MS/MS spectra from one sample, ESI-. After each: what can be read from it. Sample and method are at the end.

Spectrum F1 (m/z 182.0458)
(59.014 39%) C2H3O2-, (71.014 29%) C3H3O2-, (89.024 33%) C3H5O3- loss of C5H3NO, (90.028 30%), (96.045 91%) C5H6NO- loss of C3H2O3, (96.960 72%), (102.028 44%), (108.045 100%) C6H6NO- loss of C2H2O3, (138.056 67%) C7H8NO2- loss of CO2, (182.046 47%) C8H8NO4- (precursor)
Interpretation: The ion is C8H8NO4-.

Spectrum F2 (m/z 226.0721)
(61.988 88%), (71.014 26%) C3H3O2-, (138.056 79%) C7H8NO2- loss of C3H4O3, (164.072 19%) C9H10NO2- loss of CH2O3, (181.072 73%), (182.046 19%) C8H8NO4- loss of C2H4O, (182.082 20%) C9H12NO3- loss of CO2, (196.062 26%) C9H10NO4- loss of CH2O, (202.079 21%), (226.072 100%) C10H12NO5- (precursor)
Interpretation: The ion is C10H12NO5-.

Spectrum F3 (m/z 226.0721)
(94.030 38%) C5H4NO-, (108.045 100%) C6H6NO-, (134.061 39%) C8H8NO- loss of C2H4O4, (138.056 38%) C7H8NO2- loss of C3H4O3, (152.072 63%) C8H10NO2- loss of C2H2O3, (164.072 74%) C9H10NO2- loss of CH2O3, (182.046 30%) C8H8NO4- loss of C2H4O, (182.082 23%) C9H12NO3- loss of CO2, (202.079 32%), (226.072 94%) C10H12NO5- (precursor)
Interpretation: The ion is C10H12NO5-.

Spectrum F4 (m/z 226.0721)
(94.030 26%) C5H4NO-, (108.046 71%) C6H6NO-, (134.061 28%) C8H8NO- loss of C2H4O4, (138.056 22%) C7H8NO2- loss of C3H4O3, (152.072 56%) C8H10NO2- loss of C2H2O3, (164.072 65%) C9H10NO2- loss of CH2O3, (182.046 29%) C8H8NO4- loss of C2H4O, (182.082 18%) C9H12NO3- loss of CO2, (202.079 23%), (226.072 100%) C10H12NO5- (precursor)
Interpretation: The ion is C10H12NO5-.

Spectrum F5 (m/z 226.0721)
(94.030 29%) C5H4NO-, (108.046 72%) C6H6NO-, (134.061 28%) C8H8NO- loss of C2H4O4, (138.056 26%) C7H8NO2- loss of C3H4O3, (152.072 51%) C8H10NO2- loss of C2H2O3, (164.072 65%) C9H10NO2- loss of CH2O3, (181.072 21%), (182.046 29%) C8H8NO4- loss of C2H4O, (202.079 25%), (226.072 100%) C10H12NO5- (precursor)
Interpretation: The ion is C10H12NO5-.

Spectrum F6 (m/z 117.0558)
(71.050 10%) C4H7O- loss of CH2O2, (72.009 13%), (73.030 24%) C3H5O2- loss of C2H4O, (74.025 8%), (87.045 84%) C4H7O2- loss of CH2O, (99.009 3%), (117.056 100%) C5H9O3- (precursor)
Interpretation: The ion is C5H9O3-.

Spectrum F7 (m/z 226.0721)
(61.988 87%), (71.014 30%) C3H3O2-, (138.056 68%) C7H8NO2- loss of C3H4O3, (164.072 23%) C9H10NO2- loss of CH2O3, (181.072 75%), (182.082 20%) C9H12NO3- loss of CO2, (196.061 27%) C9H10NO4- loss of CH2O, (202.079 21%), (226.072 100%) C10H12NO5- (precursor)
Interpretation: The ion is C10H12NO5-.

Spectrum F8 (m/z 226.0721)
(61.988 100%), (71.014 19%) C3H3O2-, (138.056 58%) C7H8NO2- loss of C3H4O3, (164.072 22%) C9H10NO2- loss of CH2O3, (181.072 56%), (182.046 18%) C8H8NO4- loss of C2H4O, (182.082 18%) C9H12NO3- loss of CO2, (196.062 22%) C9H10NO4- loss of CH2O, (202.079 27%), (226.072 83%) C10H12NO5- (precursor)
Interpretation: The ion is C10H12NO5-.

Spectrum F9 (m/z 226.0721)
(61.988 100%), (71.014 25%) C3H3O2-, (138.056 59%) C7H8NO2- loss of C3H4O3, (181.072 57%), (202.079 23%), (226.072 96%) C10H12NO5- (precursor)
Interpretation: The ion is C10H12NO5-.

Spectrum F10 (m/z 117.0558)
(71.050 15%) C4H7O- loss of CH2O2, (72.009 44%), (73.030 27%) C3H5O2- loss of C2H4O, (74.025 28%), (87.045 61%) C4H7O2- loss of CH2O, (117.056 100%) C5H9O3- (precursor)
Interpretation: The ion is C5H9O3-.

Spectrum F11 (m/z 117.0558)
(71.050 9%) C4H7O- loss of CH2O2, (72.009 41%), (73.030 26%) C3H5O2- loss of C2H4O, (74.025 26%), (87.045 90%) C4H7O2- loss of CH2O, (117.056 100%) C5H9O3- (precursor)
Interpretation: The ion is C5H9O3-.

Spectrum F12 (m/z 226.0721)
(94.030 38%) C5H4NO-, (108.046 95%) C6H6NO-, (134.061 37%) C8H8NO- loss of C2H4O4, (138.056 26%) C7H8NO2- loss of C3H4O3, (152.072 63%) C8H10NO2- loss of C2H2O3, (164.072 75%) C9H10NO2- loss of CH2O3, (182.046 29%) C8H8NO4- loss of C2H4O, (182.082 20%) C9H12NO3- loss of CO2, (202.079 28%), (226.072 100%) C10H12NO5- (precursor)
Interpretation: The ion is C10H12NO5-.

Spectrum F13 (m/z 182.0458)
(59.014 14%) C2H3O2-, (89.024 12%) C3H5O3- loss of C5H3NO, (94.030 12%) C5H4NO- loss of C3H4O3, (96.960 24%), (101.024 10%) C4H5O3- loss of C4H3NO, (102.028 15%), (108.046 100%) C6H6NO- loss of C2H2O3, (138.056 19%) C7H8NO2- loss of CO2, (152.072 20%), (182.046 31%) C8H8NO4- (precursor)
Interpretation: The ion is C8H8NO4-.

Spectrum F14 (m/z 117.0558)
(72.009 86%), (73.029 48%) C3H5O2- loss of C2H4O, (74.025 52%), (87.045 100%) C4H7O2- loss of CH2O, (117.056 79%) C5H9O3- (precursor)
Interpretation: The ion is C5H9O3-.

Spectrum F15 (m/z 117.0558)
(71.050 9%) C4H7O- loss of CH2O2, (72.009 29%), (73.030 19%) C3H5O2- loss of C2H4O, (74.025 18%), (87.045 84%) C4H7O2- loss of CH2O, (117.056 100%) C5H9O3- (precursor)
Interpretation: The ion is C5H9O3-.

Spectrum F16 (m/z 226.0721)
(94.030 38%) C5H4NO-, (108.046 100%) C6H6NO-, (134.061 39%) C8H8NO- loss of C2H4O4, (138.056 25%) C7H8NO2- loss of C3H4O3, (152.072 65%) C8H10NO2- loss of C2H2O3, (164.072 76%) C9H10NO2- loss of CH2O3, (182.046 29%) C8H8NO4- loss of C2H4O, (182.082 20%) C9H12NO3- loss of CO2, (202.079 29%), (226.072 94%) C10H12NO5- (precursor)
Interpretation: The ion is C10H12NO5-.

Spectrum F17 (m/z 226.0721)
(94.030 26%) C5H4NO-, (108.046 64%) C6H6NO-, (134.061 27%) C8H8NO- loss of C2H4O4, (138.056 22%) C7H8NO2- loss of C3H4O3, (152.072 55%) C8H10NO2- loss of C2H2O3, (164.072 72%) C9H10NO2- loss of CH2O3, (182.046 30%) C8H8NO4- loss of C2H4O, (182.082 18%) C9H12NO3- loss of CO2, (202.079 23%), (226.072 100%) C10H12NO5- (precursor)
Interpretation: The ion is C10H12NO5-.

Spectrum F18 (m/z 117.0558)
(72.009 39%), (73.030 92%) C3H5O2- loss of C2H4O, (74.025 25%), (87.045 100%) C4H7O2- loss of CH2O, (99.009 10%), (117.056 83%) C5H9O3- (precursor)
Interpretation: The ion is C5H9O3-.

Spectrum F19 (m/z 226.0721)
(61.988 93%), (71.014 34%) C3H3O2-, (138.056 75%) C7H8NO2- loss of C3H4O3, (181.072 63%), (226.072 100%) C10H12NO5- (precursor)
Interpretation: The ion is C10H12NO5-.

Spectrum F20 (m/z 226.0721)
(94.030 29%) C5H4NO-, (108.046 75%) C6H6NO-, (134.061 30%) C8H8NO- loss of C2H4O4, (138.056 43%) C7H8NO2- loss of C3H4O3, (152.072 47%) C8H10NO2- loss of C2H2O3, (164.072 57%) C9H10NO2- loss of CH2O3, (181.072 36%), (182.046 25%) C8H8NO4- loss of C2H4O, (202.079 26%), (226.072 100%) C10H12NO5- (precursor)
Interpretation: The ion is C10H12NO5-.

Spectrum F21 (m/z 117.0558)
(71.050 7%) C4H7O- loss of CH2O2, (72.009 15%), (73.029 36%) C3H5O2- loss of C2H4O, (74.025 10%), (87.045 96%) C4H7O2- loss of CH2O, (99.009 4%), (117.056 100%) C5H9O3- (precursor)
Interpretation: The ion is C5H9O3-.

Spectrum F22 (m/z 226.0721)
(61.988 28%), (94.030 25%) C5H4NO-, (108.046 66%) C6H6NO-, (134.061 23%) C8H8NO- loss of C2H4O4, (138.056 37%) C7H8NO2- loss of C3H4O3, (152.072 40%) C8H10NO2- loss of C2H2O3, (164.072 56%) C9H10NO2- loss of CH2O3, (181.072 27%), (182.046 24%) C8H8NO4- loss of C2H4O, (226.072 100%) C10H12NO5- (precursor)
Interpretation: The ion is C10H12NO5-.

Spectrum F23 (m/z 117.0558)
(71.050 9%) C4H7O- loss of CH2O2, (72.009 61%), (73.030 46%) C3H5O2- loss of C2H4O, (74.025 36%), (87.045 88%) C4H7O2- loss of CH2O, (99.009 5%), (117.056 100%) C5H9O3- (precursor)
Interpretation: The ion is C5H9O3-.

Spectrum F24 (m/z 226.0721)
(61.988 100%), (71.014 22%) C3H3O2-, (138.056 48%) C7H8NO2- loss of C3H4O3, (164.071 18%) C9H10NO2- loss of CH2O3, (181.072 45%), (202.079 24%), (226.072 70%) C10H12NO5- (precursor)
Interpretation: The ion is C10H12NO5-.

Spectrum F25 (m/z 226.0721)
(94.030 34%) C5H4NO-, (108.046 91%) C6H6NO-, (134.061 38%) C8H8NO- loss of C2H4O4, (138.056 40%) C7H8NO2- loss of C3H4O3, (152.072 63%) C8H10NO2- loss of C2H2O3, (164.072 75%) C9H10NO2- loss of CH2O3, (181.072 31%), (182.046 33%) C8H8NO4- loss of C2H4O, (202.079 26%), (226.072 100%) C10H12NO5- (precursor)
Interpretation: The ion is C10H12NO5-.

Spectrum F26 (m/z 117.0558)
(71.050 14%) C4H7O- loss of CH2O2, (72.009 12%), (73.029 29%) C3H5O2- loss of C2H4O, (74.025 8%), (87.045 59%) C4H7O2- loss of CH2O, (99.009 3%), (117.056 100%) C5H9O3- (precursor)
Interpretation: The ion is C5H9O3-.

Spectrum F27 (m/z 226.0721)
(61.988 100%), (71.014 34%) C3H3O2-, (138.056 23%) C7H8NO2- loss of C3H4O3, (181.072 85%), (196.061 31%) C9H10NO4- loss of CH2O, (202.079 23%), (226.072 75%) C10H12NO5- (precursor)
Interpretation: The ion is C10H12NO5-.

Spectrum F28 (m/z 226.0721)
(61.988 65%), (94.030 25%) C5H4NO-, (108.046 57%) C6H6NO-, (138.056 39%) C7H8NO2- loss of C3H4O3, (152.072 36%) C8H10NO2- loss of C2H2O3, (164.072 54%) C9H10NO2- loss of CH2O3, (181.072 33%), (182.046 23%) C8H8NO4- loss of C2H4O, (182.082 22%) C9H12NO3- loss of CO2, (226.072 100%) C10H12NO5- (precursor)
Interpretation: The ion is C10H12NO5-.

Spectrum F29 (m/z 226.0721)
(94.030 30%) C5H4NO-, (108.046 76%) C6H6NO-, (134.061 34%) C8H8NO- loss of C2H4O4, (138.056 29%) C7H8NO2- loss of C3H4O3, (152.072 49%) C8H10NO2- loss of C2H2O3, (164.072 63%) C9H10NO2- loss of CH2O3, (182.046 27%) C8H8NO4- loss of C2H4O, (182.082 18%) C9H12NO3- loss of CO2, (202.079 21%), (226.072 100%) C10H12NO5- (precursor)
Interpretation: The ion is C10H12NO5-.

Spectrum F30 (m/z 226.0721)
(94.030 34%) C5H4NO-, (108.046 85%) C6H6NO-, (134.061 31%) C8H8NO- loss of C2H4O4, (138.056 25%) C7H8NO2- loss of C3H4O3, (152.072 54%) C8H10NO2- loss of C2H2O3, (164.072 67%) C9H10NO2- loss of CH2O3, (182.046 31%) C8H8NO4- loss of C2H4O, (182.082 20%) C9H12NO3- loss of CO2, (202.079 26%), (226.072 100%) C10H12NO5- (precursor)
Interpretation: The ion is C10H12NO5-.

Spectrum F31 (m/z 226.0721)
(94.030 34%) C5H4NO-, (108.045 83%) C6H6NO-, (134.061 32%) C8H8NO- loss of C2H4O4, (138.056 41%) C7H8NO2- loss of C3H4O3, (152.072 53%) C8H10NO2- loss of C2H2O3, (164.072 73%) C9H10NO2- loss of CH2O3, (181.072 18%), (182.046 29%) C8H8NO4- loss of C2H4O, (202.079 31%), (226.072 100%) C10H12NO5- (precursor)
Interpretation: The ion is C10H12NO5-.

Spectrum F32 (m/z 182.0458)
(59.014 27%) C2H3O2-, (71.014 18%) C3H3O2-, (89.024 24%) C3H5O3- loss of C5H3NO, (90.028 20%), (96.960 48%), (102.028 28%), (108.046 100%) C6H6NO- loss of C2H2O3, (138.056 21%) C7H8NO2- loss of CO2, (152.072 18%), (182.046 32%) C8H8NO4- (precursor)
Interpretation: The ion is C8H8NO4-.

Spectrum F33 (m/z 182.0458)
(59.014 17%) C2H3O2-, (89.025 16%) C3H5O3- loss of C5H3NO, (90.028 12%), (96.046 38%) C5H6NO- loss of C3H2O3, (96.960 30%), (102.028 18%), (108.046 100%) C6H6NO- loss of C2H2O3, (138.056 41%) C7H8NO2- loss of CO2, (152.072 15%), (182.046 33%) C8H8NO4- (precursor)
Interpretation: The ion is C8H8NO4-.

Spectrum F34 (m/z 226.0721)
(94.030 39%) C5H4NO-, (108.046 99%) C6H6NO-, (134.061 39%) C8H8NO- loss of C2H4O4, (138.056 36%) C7H8NO2- loss of C3H4O3, (152.072 62%) C8H10NO2- loss of C2H2O3, (164.072 85%) C9H10NO2- loss of CH2O3, (182.046 32%) C8H8NO4- loss of C2H4O, (182.082 21%) C9H12NO3- loss of CO2, (202.079 27%), (226.072 100%) C10H12NO5- (precursor)
Interpretation: The ion is C10H12NO5-.

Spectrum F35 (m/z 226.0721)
(94.030 33%) C5H4NO-, (108.046 90%) C6H6NO-, (134.061 33%) C8H8NO- loss of C2H4O4, (138.056 36%) C7H8NO2- loss of C3H4O3, (152.072 67%) C8H10NO2- loss of C2H2O3, (164.072 85%) C9H10NO2- loss of CH2O3, (182.046 32%) C8H8NO4- loss of C2H4O, (196.062 28%) C9H10NO4- loss of CH2O, (202.079 31%), (226.072 100%) C10H12NO5- (precursor)
Interpretation: The ion is C10H12NO5-.

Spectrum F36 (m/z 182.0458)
(59.014 29%) C2H3O2-, (71.014 22%) C3H3O2-, (72.017 18%), (96.046 100%) C5H6NO- loss of C3H2O3, (96.960 46%), (108.046 77%) C6H6NO- loss of C2H2O3, (138.056 23%) C7H8NO2- loss of CO2
Interpretation: The ion is C8H8NO4-.

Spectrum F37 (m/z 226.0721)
(94.030 24%) C5H4NO-, (108.046 65%) C6H6NO-, (134.061 24%) C8H8NO- loss of C2H4O4, (138.056 29%) C7H8NO2- loss of C3H4O3, (152.072 46%) C8H10NO2- loss of C2H2O3, (164.072 56%) C9H10NO2- loss of CH2O3, (181.072 23%), (182.046 26%) C8H8NO4- loss of C2H4O, (202.079 23%), (226.072 100%) C10H12NO5- (precursor)
Interpretation: The ion is C10H12NO5-.

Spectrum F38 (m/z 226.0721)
(94.030 34%) C5H4NO-, (108.046 87%) C6H6NO-, (134.061 32%) C8H8NO- loss of C2H4O4, (138.056 29%) C7H8NO2- loss of C3H4O3, (152.072 55%) C8H10NO2- loss of C2H2O3, (164.072 65%) C9H10NO2- loss of CH2O3, (182.046 29%) C8H8NO4- loss of C2H4O, (182.082 20%) C9H12NO3- loss of CO2, (202.079 21%), (226.072 100%) C10H12NO5- (precursor)
Interpretation: The ion is C10H12NO5-.
